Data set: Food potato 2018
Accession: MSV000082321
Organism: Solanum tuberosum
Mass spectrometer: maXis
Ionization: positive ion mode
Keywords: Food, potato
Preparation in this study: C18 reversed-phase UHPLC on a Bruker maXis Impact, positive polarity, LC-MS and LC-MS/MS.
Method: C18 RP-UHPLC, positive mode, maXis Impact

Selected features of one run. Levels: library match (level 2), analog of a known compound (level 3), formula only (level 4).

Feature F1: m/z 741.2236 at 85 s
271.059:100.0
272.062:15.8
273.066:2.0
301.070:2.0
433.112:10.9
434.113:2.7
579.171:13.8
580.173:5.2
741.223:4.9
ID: Ion formula C33H41O19+; adduct and structure open. Class: Flavonoids. Confidence 1.00.
Peaks: m/z 741.223 C33H41O19+ precursor | m/z 271.059 C15H11O5+
Possible structures (probability): Pelargonidin 3-robinobioside-5-glucoside, CC1OC(OCC2OC(Oc3cc4c(OC5OC(CO)C(O)C(O)C5O)cc(O)cc4[o+]c3-c3ccc(O)cc3)C(O)C(O)C2O)C(O)C(O)C1O as [M]+ (0.15) | CC1OC(OC2C(Oc3cc(O)c4c(=O)cc(-c5ccc(OC6OC(CO)C(O)C(O)C6O)cc5)oc4c3)OC(CO)C(O)C2O)C(O)C(O)C1O as [M+H]+ (0.06) | CC1OC(OCC2OC(Oc3cc4c(O)cc(OC5OC(CO)C(O)C(O)C5O)cc4[o+]c3-c3ccc(O)cc3)C(O)C(O)C2O)C(O)C(O)C1O as [M]+ (0.03) | other (0.76)

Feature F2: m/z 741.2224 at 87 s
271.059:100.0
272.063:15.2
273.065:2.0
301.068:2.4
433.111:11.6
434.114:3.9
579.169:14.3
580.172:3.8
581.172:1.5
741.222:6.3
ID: Ion formula C33H41O19+; adduct and structure open. Confidence 1.00.
Peaks: m/z 741.222 C33H41O19+ precursor | m/z 579.169 C27H31O14+ loss of C6H10O5 | m/z 433.111 C21H21O10+ | m/z 271.059 C15H11O5+
Possible structures (probability): Pelargonidin 3-robinobioside-5-glucoside, CC1OC(OCC2OC(Oc3cc4c(OC5OC(CO)C(O)C(O)C5O)cc(O)cc4[o+]c3-c3ccc(O)cc3)C(O)C(O)C2O)C(O)C(O)C1O as [M]+ (0.15) | CC1OC(OC2C(Oc3cc(O)c4c(=O)cc(-c5ccc(OC6OC(CO)C(O)C(O)C6O)cc5)oc4c3)OC(CO)C(O)C2O)C(O)C(O)C1O as [M+H]+ (0.06) | CC1OC(OCC2OC(Oc3cc4c(O)cc(OC5OC(CO)C(O)C(O)C5O)cc4[o+]c3-c3ccc(O)cc3)C(O)C(O)C2O)C(O)C(O)C1O as [M]+ (0.03) | other (0.76)

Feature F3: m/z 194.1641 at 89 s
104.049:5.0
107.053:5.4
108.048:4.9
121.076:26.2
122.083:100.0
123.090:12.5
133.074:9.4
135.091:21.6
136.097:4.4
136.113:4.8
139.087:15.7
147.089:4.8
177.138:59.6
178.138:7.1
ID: C11H20N3+; most likely C11H19N3 as [M+H]+. No structure assigned. Confidence 0.98.
Peaks: m/z 177.138 C11H17N2+ loss of NH3 | m/z 135.091 C8H11N2+ loss of C3H9N | m/z 123.090 C7H11N2+ loss of C4H9N | m/z 121.076 C7H9N2+ loss of C4H11N | m/z 104.049 C7H6N+ loss of C4H14N2

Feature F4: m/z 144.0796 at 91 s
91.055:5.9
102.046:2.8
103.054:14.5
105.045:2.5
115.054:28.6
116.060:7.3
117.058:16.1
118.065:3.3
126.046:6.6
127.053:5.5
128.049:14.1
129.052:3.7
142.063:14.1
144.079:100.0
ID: Ion formula C10H10N+; adduct and structure open. Class: Indoles and derivatives. Confidence 1.00.
Peaks: m/z 144.079 C10H10N+ precursor | m/z 128.049 C9H6N+ loss of CH4 | m/z 127.053 C10H7+ loss of NH3 | m/z 118.065 C8H8N+ loss of C2H2 | m/z 115.054 C9H7+ loss of CH3N | m/z 103.054 C8H7+ loss of C2H3N | m/z 91.055 C7H7+ loss of C3H3N

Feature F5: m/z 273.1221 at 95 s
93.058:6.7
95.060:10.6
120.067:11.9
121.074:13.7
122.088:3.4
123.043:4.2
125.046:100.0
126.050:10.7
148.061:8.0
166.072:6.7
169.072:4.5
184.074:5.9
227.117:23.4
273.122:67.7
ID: C15H17N2O3+; most likely C15H16N2O3 as [M+H]+. No structure assigned. Confidence 0.95.
Peaks: m/z 273.122 C15H17N2O3+ precursor | m/z 227.117 C14H15N2O+ loss of CH2O2 | m/z 184.074 C12H10NO+ loss of C3H7NO2 | m/z 123.043 C7H7O2+ loss of C8H10N2O | m/z 121.074 C7H9N2+ loss of C8H8O3 | m/z 95.060 C5H7N2+ loss of C10H10O3

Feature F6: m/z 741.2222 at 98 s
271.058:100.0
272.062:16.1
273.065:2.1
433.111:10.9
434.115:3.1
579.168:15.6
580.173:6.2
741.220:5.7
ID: Ion formula C33H41O19+; adduct and structure open. Class: Flavonoids. Confidence 1.00.
Peaks: m/z 741.220 C33H41O19+ precursor | m/z 579.168 C27H31O14+ loss of C6H10O5 | m/z 433.111 C21H21O10+ | m/z 271.058 C15H11O5+
Possible structures (probability): Pelargonidin 3-robinobioside-5-glucoside, CC1OC(OCC2OC(Oc3cc4c(OC5OC(CO)C(O)C(O)C5O)cc(O)cc4[o+]c3-c3ccc(O)cc3)C(O)C(O)C2O)C(O)C(O)C1O as [M]+ (0.15) | CC1OC(OC2C(Oc3cc(O)c4c(=O)cc(-c5ccc(OC6OC(CO)C(O)C(O)C6O)cc5)oc4c3)OC(CO)C(O)C2O)C(O)C(O)C1O as [M+H]+ (0.06) | CC1OC(OCC2OC(Oc3cc4c(O)cc(OC5OC(CO)C(O)C(O)C5O)cc4[o+]c3-c3ccc(O)cc3)C(O)C(O)C2O)C(O)C(O)C1O as [M]+ (0.03) | other (0.76)

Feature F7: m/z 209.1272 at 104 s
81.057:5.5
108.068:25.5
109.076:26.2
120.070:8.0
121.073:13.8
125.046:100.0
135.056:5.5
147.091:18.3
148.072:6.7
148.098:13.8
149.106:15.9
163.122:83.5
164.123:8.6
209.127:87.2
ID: Ion formula C11H17N2O2+; adduct and structure open. Class: Carboxylic acids and derivatives. Confidence 0.99.
Peaks: m/z 209.127 C11H17N2O2+ precursor | m/z 163.122 C10H15N2+ loss of CH2O2 | m/z 149.106 C9H13N2+ loss of C2H4O2 | m/z 147.091 C9H11N2+ loss of C2H6O2 | m/z 135.056 C7H7N2O+ loss of C4H10O | m/z 109.076 C6H9N2+ loss of C5H8O2

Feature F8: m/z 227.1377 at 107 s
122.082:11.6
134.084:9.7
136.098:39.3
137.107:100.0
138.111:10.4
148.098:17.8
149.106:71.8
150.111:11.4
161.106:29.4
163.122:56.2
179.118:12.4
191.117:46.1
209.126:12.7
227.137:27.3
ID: C11H19N2O3+; most likely C11H18N2O3 as [M+H]+. No structure assigned. Class: Diazines. Confidence 1.00.
Peaks: m/z 227.137 C11H19N2O3+ precursor | m/z 209.126 C11H17N2O2+ loss of H2O | m/z 191.117 C11H15N2O+ loss of 2 H2O | m/z 179.118 C10H15N2O+ loss of CH4O2 | m/z 163.122 C10H15N2+ loss of CH2O2 + H2O | m/z 161.106 C10H13N2+ loss of CH6O3 | m/z 149.106 C9H13N2+ loss of C2H6O3 | m/z 137.107 C8H13N2+ loss of C3H6O3

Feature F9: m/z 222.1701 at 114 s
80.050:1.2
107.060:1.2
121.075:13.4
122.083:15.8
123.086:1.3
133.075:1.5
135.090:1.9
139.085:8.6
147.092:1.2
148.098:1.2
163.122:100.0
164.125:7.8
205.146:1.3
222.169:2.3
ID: C11H20N5+; most likely C11H19N5 as [M+H]+. No structure assigned. Class: Diazines. Confidence 0.99.
Peaks: m/z 222.169 C11H20N5+ precursor | m/z 163.122 C10H15N2+ loss of CH5N3 | m/z 121.075 C7H9N2+ loss of C4H11N3

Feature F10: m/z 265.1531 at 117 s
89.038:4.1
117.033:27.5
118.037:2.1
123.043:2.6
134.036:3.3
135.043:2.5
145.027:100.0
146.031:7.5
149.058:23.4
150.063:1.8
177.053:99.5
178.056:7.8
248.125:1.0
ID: C14H20N2O3, seen as [M+H]+. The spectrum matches Feruloylputrescine, COc1cc(C=CC(=O)NCCCCN)ccc1O (MSI level 2). Stereochemistry is not determined.
Peaks: m/z 248.125 C14H18NO3+ loss of NH3 | m/z 177.053 C10H9O3+ feruloyl acylium | m/z 149.058 C9H9O2+ from *C=Cc1ccc(O)c(OC)c1 | m/z 145.027 C9H5O2+ loss of C5H16N2O | m/z 135.043 C8H7O2+ loss of C6H14N2O | m/z 117.033 C8H5O+ loss of C6H16N2O2 | m/z 89.038 C7H5+ loss of C7H16N2O3

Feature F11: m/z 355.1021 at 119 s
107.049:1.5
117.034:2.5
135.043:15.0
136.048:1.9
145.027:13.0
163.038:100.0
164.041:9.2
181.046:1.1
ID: Putatively Chlorogenic Acid (C16H18O9, [M+H]+): O=C(C=Cc1ccc(O)c(O)c1)OC1CC(O)(C(=O)O)CC(O)C1O Ambiguous: Cryptochlorogenic acid (O=C(C=Cc1ccc(O)c(O)c1)OC1C(O)CC(O)(C(=O)O)CC1O) fits too. (Organic oxygen compounds > Organooxygen compounds).
Peaks: m/z 163.038 C9H7O3+ loss of C7H12O6 | m/z 145.027 C9H5O2+ | m/z 135.043 C8H7O2+ | m/z 117.034 C8H5O+

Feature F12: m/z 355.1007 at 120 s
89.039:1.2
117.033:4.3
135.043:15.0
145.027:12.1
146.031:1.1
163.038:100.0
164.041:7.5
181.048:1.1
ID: Chlorogenic Acid, C16H18O9, [M+H]+, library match (level 2). SMILES O=C(C=Cc1ccc(O)c(O)c1)OC1CC(O)(C(=O)O)CC(O)C1O Alternative with the same formula: Cryptochlorogenic acid (O=C(C=Cc1ccc(O)c(O)c1)OC1C(O)CC(O)(C(=O)O)CC1O). Belongs to Organic oxygen compounds / Organooxygen compounds.
Peaks: m/z 163.038 C9H7O3+ loss of C7H12O6 | m/z 145.027 C9H5O2+ | m/z 135.043 C8H7O2+ | m/z 117.033 C8H5O+ | m/z 89.039 C7H5+

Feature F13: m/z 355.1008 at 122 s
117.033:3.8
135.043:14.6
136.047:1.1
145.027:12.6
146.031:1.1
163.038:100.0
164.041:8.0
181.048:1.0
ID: Putatively Chlorogenic Acid (C16H18O9, [M+H]+): C(=Cc1ccc(O)c(O)c1)C(=O)OC1CC(O)(C(=O)O)CC(O)C1O Could also be Cryptochlorogenic acid (O=C(C=Cc1ccc(O)c(O)c1)OC1C(O)CC(O)(C(=O)O)CC1O).
Peaks: m/z 163.038 C9H7O3+ loss of C7H12O6 | m/z 145.027 C9H5O2+ | m/z 135.043 C8H7O2+ | m/z 117.033 C8H5O+

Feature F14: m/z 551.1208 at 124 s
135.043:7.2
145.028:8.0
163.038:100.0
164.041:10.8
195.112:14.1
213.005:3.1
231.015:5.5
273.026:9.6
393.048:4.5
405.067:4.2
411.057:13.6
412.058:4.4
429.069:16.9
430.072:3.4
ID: No confident match or formula.

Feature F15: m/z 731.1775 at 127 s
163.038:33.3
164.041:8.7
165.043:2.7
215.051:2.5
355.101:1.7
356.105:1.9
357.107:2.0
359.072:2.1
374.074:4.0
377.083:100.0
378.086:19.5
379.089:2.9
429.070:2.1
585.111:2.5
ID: Ion formula C32H36NaO18+; adduct and structure open. Confidence 1.00.
Peaks: m/z 163.038 C9H7O3+

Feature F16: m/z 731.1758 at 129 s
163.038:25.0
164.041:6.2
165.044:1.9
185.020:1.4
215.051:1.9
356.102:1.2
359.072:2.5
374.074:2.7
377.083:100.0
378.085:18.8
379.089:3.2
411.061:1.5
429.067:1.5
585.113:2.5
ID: Ion formula C32H36NaO18+; adduct and structure open. Confidence 1.00.
Peaks: m/z 163.038 C9H7O3+

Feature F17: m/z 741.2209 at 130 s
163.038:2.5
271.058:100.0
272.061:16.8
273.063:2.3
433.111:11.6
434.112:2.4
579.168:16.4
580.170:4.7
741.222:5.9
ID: Ion formula C33H41O19+; adduct and structure open. Class: Flavonoids. Confidence 1.00.
Peaks: m/z 741.222 C33H41O19+ precursor | m/z 579.168 C27H31O14+ loss of C6H10O5 | m/z 433.111 C21H21O10+ | m/z 271.058 C15H11O5+
Possible structures (probability): Pelargonidin 3-robinobioside-5-glucoside, CC1OC(OCC2OC(Oc3cc4c(OC5OC(CO)C(O)C(O)C5O)cc(O)cc4[o+]c3-c3ccc(O)cc3)C(O)C(O)C2O)C(O)C(O)C1O as [M]+ (0.15) | CC1OC(OC2C(Oc3cc(O)c4c(=O)cc(-c5ccc(OC6OC(CO)C(O)C(O)C6O)cc5)oc4c3)OC(CO)C(O)C2O)C(O)C(O)C1O as [M+H]+ (0.06) | CC1OC(OCC2OC(Oc3cc4c(O)cc(OC5OC(CO)C(O)C(O)C5O)cc4[o+]c3-c3ccc(O)cc3)C(O)C(O)C2O)C(O)C(O)C1O as [M]+ (0.03) | other (0.76)

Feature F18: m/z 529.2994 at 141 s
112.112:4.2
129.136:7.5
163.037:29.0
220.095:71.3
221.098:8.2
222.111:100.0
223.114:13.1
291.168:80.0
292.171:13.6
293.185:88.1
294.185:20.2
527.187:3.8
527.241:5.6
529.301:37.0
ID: C28H41N4O6+; most likely C28H40N4O6 as [M+H]+. No structure assigned. Class: Phenols. Confidence 1.00.
Peaks: m/z 529.301 C28H41N4O6+ precursor | m/z 294.185 C20H24NO+ | m/z 293.185 C16H25N2O3+ | m/z 291.168 C16H23N2O3+ | m/z 222.111 C12H16NO3+ | m/z 220.095 C12H14NO3+ | m/z 163.037 C9H7O3+ | m/z 112.112 C7H14N+

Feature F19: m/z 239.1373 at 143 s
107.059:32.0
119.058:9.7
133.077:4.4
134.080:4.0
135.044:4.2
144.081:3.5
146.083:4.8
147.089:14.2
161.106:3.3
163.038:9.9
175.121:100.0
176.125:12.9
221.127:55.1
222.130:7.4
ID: C12H19N2O3+; most likely C12H18N2O3 as [M+H]+. No structure assigned. Confidence 0.99.
Peaks: m/z 221.127 C12H17N2O2+ loss of H2O | m/z 175.121 C11H15N2+ loss of CH2O2 + H2O | m/z 135.044 C8H7O2+ loss of C4H12N2O | m/z 134.080 C5H12NO3+ loss of C7H7N | m/z 119.058 C7H7N2+ loss of C5H12O3 | m/z 107.059 C6H7N2+ loss of C6H12O3

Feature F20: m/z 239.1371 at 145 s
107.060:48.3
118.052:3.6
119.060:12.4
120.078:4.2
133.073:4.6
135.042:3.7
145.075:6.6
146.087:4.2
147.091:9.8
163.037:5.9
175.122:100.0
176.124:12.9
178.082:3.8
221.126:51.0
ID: C12H19N2O3+; most likely C12H18N2O3 as [M+H]+. No structure assigned. Confidence 0.99.
Peaks: m/z 221.126 C12H17N2O2+ loss of H2O | m/z 175.122 C11H15N2+ loss of CH2O2 + H2O | m/z 147.091 C9H11N2+ loss of C3H8O3 | m/z 145.075 C9H9N2+ loss of C3H10O3 | m/z 119.060 C7H7N2+ loss of C5H12O3 | m/z 107.060 C6H7N2+ loss of C6H12O3

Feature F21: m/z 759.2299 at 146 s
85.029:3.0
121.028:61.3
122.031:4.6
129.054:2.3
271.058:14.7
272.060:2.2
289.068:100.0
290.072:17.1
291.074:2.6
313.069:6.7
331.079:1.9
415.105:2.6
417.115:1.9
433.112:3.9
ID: C33H43O20+; most likely C33H42O20 as [M+H]+. No structure assigned. Confidence 0.99.
Peaks: m/z 313.069 C17H13O6+ | m/z 289.068 C15H13O6+ | m/z 271.058 C15H11O5+ | m/z 121.028 C7H5O2+

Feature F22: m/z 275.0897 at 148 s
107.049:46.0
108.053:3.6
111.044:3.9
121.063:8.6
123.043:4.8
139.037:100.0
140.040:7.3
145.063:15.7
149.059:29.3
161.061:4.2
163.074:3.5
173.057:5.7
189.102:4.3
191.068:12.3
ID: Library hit: Afzelechin; C15H14O5; [M+H]+; c1(C2Oc3cc(O)cc(O)c3CC2O)ccc(O)cc1.
Peaks: m/z 191.068 C11H11O3+ loss of C4H4O2 | m/z 173.057 C11H9O2+ loss of C4H6O3 | m/z 163.074 C10H11O2+ loss of C5H4O3 | m/z 149.059 C9H9O2+ loss of C6H6O3 | m/z 145.063 C10H9O+ loss of C5H6O4 | m/z 139.037 C7H7O3+ loss of C8H8O2 | m/z 123.043 C7H7O2+ loss of C8H8O3 | m/z 121.063 C8H9O+ loss of C7H6O4 | m/z 111.044 C6H7O2+ loss of C9H8O3 | m/z 107.049 C7H7O+ hydroxybenzyl

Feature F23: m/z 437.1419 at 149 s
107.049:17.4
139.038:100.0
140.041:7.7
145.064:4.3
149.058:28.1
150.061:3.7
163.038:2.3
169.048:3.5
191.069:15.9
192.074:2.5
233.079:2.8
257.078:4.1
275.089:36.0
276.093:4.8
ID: Level 2: C21H24O10 | [M+H]+ | OCC1OC(Oc2cc(O)c3c(c2)OC(c2ccc(O)cc2)C(O)C3)C(O)C(O)C1O Stereochemistry is not determined. Belongs to Phenylpropanoids and polyketides > Flavonoids.
Peaks: m/z 275.089 C15H15O5+ loss of C6H10O5 | m/z 257.078 C15H13O4+ loss of C6H12O6 | m/z 233.079 C13H13O4+ | m/z 191.069 C11H11O3+ | m/z 169.048 C8H9O4+ | m/z 163.038 C9H7O3+ | m/z 149.058 C9H9O2+ | m/z 145.064 C10H9O+ | m/z 139.038 C7H7O3+ | m/z 107.049 C7H7O+

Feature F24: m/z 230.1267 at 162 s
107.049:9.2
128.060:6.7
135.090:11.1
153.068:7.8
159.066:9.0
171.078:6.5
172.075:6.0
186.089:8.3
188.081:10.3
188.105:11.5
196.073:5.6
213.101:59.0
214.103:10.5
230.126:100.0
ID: Ion formula C13H16N3O+; adduct and structure open. Confidence 0.99.
Peaks: m/z 230.126 C13H16N3O+ precursor | m/z 213.101 C13H13N2O+ loss of NH3 | m/z 188.105 C12H14NO+ loss of CH2N2 | m/z 188.081 C10H10N3O+ loss of C3H6 | m/z 186.089 C12H12NO+ loss of CH4N2 | m/z 172.075 C11H10NO+ loss of C2H6N2 | m/z 153.068 C12H9+ loss of CH7N3O | m/z 135.090 C8H11N2+ loss of C5H5NO | m/z 107.049 C7H7O+ loss of C6H9N3
Possible structures for C13H15N3O [M+H]+ (probability): (6-methoxy-3,4-dihydro-2H-carbazol-1-yl)hydrazine, COc1ccc2c(c1)=C1CCCC(NN)=C1N=2 (0.18) | other (0.82)

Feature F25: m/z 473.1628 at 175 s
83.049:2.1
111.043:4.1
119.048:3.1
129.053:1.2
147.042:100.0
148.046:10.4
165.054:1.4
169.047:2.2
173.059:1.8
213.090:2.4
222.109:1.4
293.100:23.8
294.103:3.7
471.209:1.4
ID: C21H29O12+; most likely C21H28O12 as [M+H]+. No structure assigned. Confidence 0.94.
Peaks: m/z 293.100 C15H17O6+ loss of C6H12O6 | m/z 147.042 C9H7O2+ | m/z 111.043 C6H7O2+
Possible structures for C21H28O12 [M+H]+ (probability): CC1OC(OCC2OC(O)C(O)C(O)C2O)C(O)C(O)C1OC(=O)C=Cc1ccc(O)cc1 (in silico) (0.10) | CC1OC(OCC2OC(O)C(O)C(O)C2O)C(OC(=O)C=Cc2ccc(O)cc2)C(O)C1O (in silico) (0.05) | other (0.85)

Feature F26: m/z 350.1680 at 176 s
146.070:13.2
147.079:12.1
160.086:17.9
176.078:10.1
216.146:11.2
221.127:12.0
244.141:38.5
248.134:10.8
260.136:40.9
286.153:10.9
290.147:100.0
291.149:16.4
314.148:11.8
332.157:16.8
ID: C17H24N3O5+; most likely C17H23N3O5 as [M+H]+. No structure assigned. Confidence 0.92.
Peaks: m/z 332.157 C17H22N3O4+ loss of H2O | m/z 314.148 C17H20N3O3+ loss of 2 H2O | m/z 290.147 C15H20N3O3+ loss of C2H4O2 | m/z 286.153 C16H20N3O2+ loss of CH2O2 + H2O | m/z 260.136 C14H18N3O2+ loss of C3H6O3 | m/z 221.127 C12H17N2O2+ loss of C5H7NO3 | m/z 160.086 C9H10N3+ loss of C8H14O5 | m/z 147.079 C10H11O+ | m/z 146.070 C8H8N3+

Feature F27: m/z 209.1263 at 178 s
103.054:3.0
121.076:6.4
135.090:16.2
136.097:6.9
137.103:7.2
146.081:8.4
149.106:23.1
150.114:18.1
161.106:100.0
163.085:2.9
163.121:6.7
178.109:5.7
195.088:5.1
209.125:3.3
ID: Ion formula C11H17N2O2+; adduct and structure open. Confidence 0.99.
Peaks: m/z 163.121 C10H15N2+ loss of CH2O2 | m/z 161.106 C10H13N2+ loss of CH4O2 | m/z 149.106 C9H13N2+ loss of C2H4O2 | m/z 135.090 C8H11N2+ loss of C3H6O2 | m/z 121.076 C7H9N2+ loss of C4H8O2

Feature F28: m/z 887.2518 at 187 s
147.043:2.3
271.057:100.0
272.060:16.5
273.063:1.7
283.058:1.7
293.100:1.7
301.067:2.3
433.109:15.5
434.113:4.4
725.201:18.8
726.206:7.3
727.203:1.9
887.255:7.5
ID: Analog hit: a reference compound | COc1cc(-c2[o+]c3cccc(OC4OC(CO)C(O)C(O)C4O)c3cc2OC2OC(COC3OC(C)C(OC(=O)C=Cc4ccc(O)cc4)C(O)C3O)C(O)C(O)C2O)cc(O)c1O | [M]+ | delta -30.0106 | -CH2O. That gives C42H47O21+.
Peaks: m/z 887.255 C42H47O21+ precursor | m/z 725.201 C36H37O16+ loss of C6H10O5 | m/z 301.067 C16H13O6+ | m/z 293.100 C15H17O6+ | m/z 271.057 C15H11O5+ | m/z 147.043 C9H7O2+

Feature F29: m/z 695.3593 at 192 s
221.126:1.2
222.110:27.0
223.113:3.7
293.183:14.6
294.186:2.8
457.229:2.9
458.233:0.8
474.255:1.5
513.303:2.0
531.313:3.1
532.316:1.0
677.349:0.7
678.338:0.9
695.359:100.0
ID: C37H51N4O9+; most likely C37H50N4O9 as [M+H]+. No structure assigned. Class: Phenols. Confidence 0.99.
Peaks: m/z 695.359 C37H51N4O9+ precursor | m/z 474.255 C25H36N3O6+ | m/z 222.110 C12H16NO3+ | m/z 221.126 C12H17N2O2+
Possible structures for C37H50N4O9 [M+H]+ (probability): NCCCN(CCCCN(CCCNC(=O)CCc1ccc(O)c(O)c1)C(=O)CCc1ccc(O)c(O)c1)C(=O)CCc1ccc(O)c(O)c1 (0.19) | O=C(CCc1ccc(O)c(O)c1)NCCCNCCCCN(CCCNC(=O)CCc1ccc(O)c(O)c1)C(=O)CCc1ccc(O)c(O)c1 (in silico) (0.19) | other (0.62)

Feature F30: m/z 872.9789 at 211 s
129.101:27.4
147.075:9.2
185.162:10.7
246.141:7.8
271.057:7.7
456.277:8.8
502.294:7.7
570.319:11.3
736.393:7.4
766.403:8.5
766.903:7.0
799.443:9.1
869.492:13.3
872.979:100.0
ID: No confident match or formula.

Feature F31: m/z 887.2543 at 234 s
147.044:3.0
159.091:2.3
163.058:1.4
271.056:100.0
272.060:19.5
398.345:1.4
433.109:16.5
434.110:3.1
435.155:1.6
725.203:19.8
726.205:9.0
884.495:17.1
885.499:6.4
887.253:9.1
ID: C42H47O21+; most likely C42H47O21 as [M]+. No structure assigned. Confidence 0.91.
Peaks: m/z 887.253 C42H47O21+ precursor | m/z 725.203 C36H37O16+ loss of C6H10O5 | m/z 271.056 C15H11O5+
Possible structures for C42H47O21 [M]+ (probability): Pelargonidin 3-(4'''-p-coumarylrutinoside)-5-glucoside, CC1OC(OCC2OC(Oc3cc4c(OC5OC(CO)C(O)C(O)C5O)cc(O)cc4[o+]c3-c3ccc(O)cc3)C(O)C(O)C2O)C(O)C(O)C1OC(=O)C=Cc1ccc(O)cc1 (0.46) | other (0.54)

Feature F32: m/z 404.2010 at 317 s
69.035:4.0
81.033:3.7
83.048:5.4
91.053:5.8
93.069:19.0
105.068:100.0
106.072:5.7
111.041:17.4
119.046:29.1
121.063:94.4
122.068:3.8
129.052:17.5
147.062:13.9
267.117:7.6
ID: C22H30NO6+; most likely C22H26O6 as [M+NH4]+. No structure assigned. Confidence 0.96.
Peaks: m/z 121.063 C8H9O+ | m/z 105.068 C8H9+ | m/z 93.069 C7H9+ | m/z 91.053 C7H7+ | m/z 83.048 C5H7O+
Possible structures for C22H26O6 [M+NH4]+ (probability): Cc1ccc(C2OC3COC(c4ccc(C)cc4)OC3C(C(O)CO)O2)cc1 (0.47) | Cc1ccc(C2OCC(C(O)C(O)C3COC(c4ccc(C)cc4)O3)O2)cc1 (0.09) | Cc1ccccc1C1OC2COC(c3ccccc3C)OC2C(C(O)CO)O1 (0.04) | Cc1ccc(C2OCC(C3OC(c4ccc(C)cc4)OC3C(O)CO)O2)cc1 (0.03) | other (0.37)

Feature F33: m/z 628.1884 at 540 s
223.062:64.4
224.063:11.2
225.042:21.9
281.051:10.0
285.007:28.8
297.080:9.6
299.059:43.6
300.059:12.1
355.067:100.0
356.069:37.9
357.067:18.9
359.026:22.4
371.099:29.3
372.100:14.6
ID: Level 4: C27H34NO16+.
Peaks: m/z 299.059 C9H15O11+ | m/z 297.080 C10H17O10+ | m/z 285.007 C7H9O12+
